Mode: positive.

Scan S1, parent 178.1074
178.1069:100[C7H16NO4+ precursor] 118.0857:16[C5H12NO2+ (C2H4O2 lost)] 160.0963:13[C7H14NO3+ (H2O lost)] 74.0597:4[C3H8NO+] 160.0764:3 150.0912:2 98.0596:2[C5H8NO+ (C2H8O3 lost)] 142.0857:2[C7H12NO2+ (2 H2O lost)] 146.0806:2[C6H12NO3+ (CH4O lost)] 136.0751:2
Call: Ion C7H16NO4+, likely [M+H]+ of C7H15NO4; structure open. Retention time: 0.6 min.

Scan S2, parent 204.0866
126.0546:100[C6H8NO2+ (C2H6O3 lost)] 85.0281:21[C4H5O2+] 176.1056:20 84.0442:18[C4H6NO+] 145.0494:16[C6H9O4+ (C2H5NO lost)] 176.0700:15 144.0654:14[C6H10NO3+ (C2H4O2 lost)] 138.0544:14[C7H8NO2+ (CH6O3 lost)] 186.0903:13 162.0744:13
Call: Ion formula C8H14NO5+; adduct and structure open. Likely class: Organooxygen compounds. Retention time: 0.6 min.

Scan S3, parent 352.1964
174.1120:100[C8H16NO3+] 352.1964:79[C15H30NO8+ precursor] 334.0942:16 334.1356:14 334.1837:13 118.0860:12[C5H12NO2+] 132.1016:10[C6H14NO2+] 188.1277:10[C9H18NO3+] 156.1017:9[C8H14NO2+] 160.0969:8[C7H14NO3+]
Call: Ion formula C15H30NO8+; adduct and structure open. Likely class: Organooxygen compounds. Retention time: 0.9 min.

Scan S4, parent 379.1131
379.1136:100[C17H19N2O8+ precursor] 333.1072:54[C16H17N2O6+ (CH2O2 lost)] 317.1123:38[C16H17N2O5+ (CH2O3 lost)] 361.1030:37[C17H17N2O7+ (H2O lost)] 315.0973:35[C16H15N2O5+ (CH2O2 + H2O lost)] 361.1402:22 273.0862:18[C14H13N2O4+] 291.0970:13[C14H15N2O5+ (C3H4O3 lost)] 231.0766:10[C12H11N2O3+] 335.1257:9
Call: Ion C17H19N2O8+, likely [M+H]+ of C17H18N2O8; structure open. Retention time: 1.0 min.

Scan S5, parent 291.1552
193.0966:100[C10H13N2O2+ (C2H10O4 lost)] 249.1437:71[C10H21N2O5+ (C2H2O lost)] 179.0811:60[C9H11N2O2+] 169.0967:58[C8H13N2O2+] 211.1072:44[C10H15N2O3+ (C2H8O3 lost)] 273.0866:33 181.0963:18[C9H13N2O2+] 273.1247:15 231.1336:13[C10H19N2O4+ (C2H4O2 lost)] 245.0953:11
Call: Ion C12H23N2O6+, likely [M+H]+ of C12H22N2O6; structure open. Retention time: 1.2 min.

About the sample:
Source given for the study: environmental samples
Acquired on: LTQ Orbitrap Elite
Run details: extract: PPL solid-phase extraction; latitude and longitude as deposited: 32.87 N, 117.26 W; setting: pier ocean water; material: seawater or river water; method: LC-MS/MS positive mode, LTQ Orbitrap Elite
Project: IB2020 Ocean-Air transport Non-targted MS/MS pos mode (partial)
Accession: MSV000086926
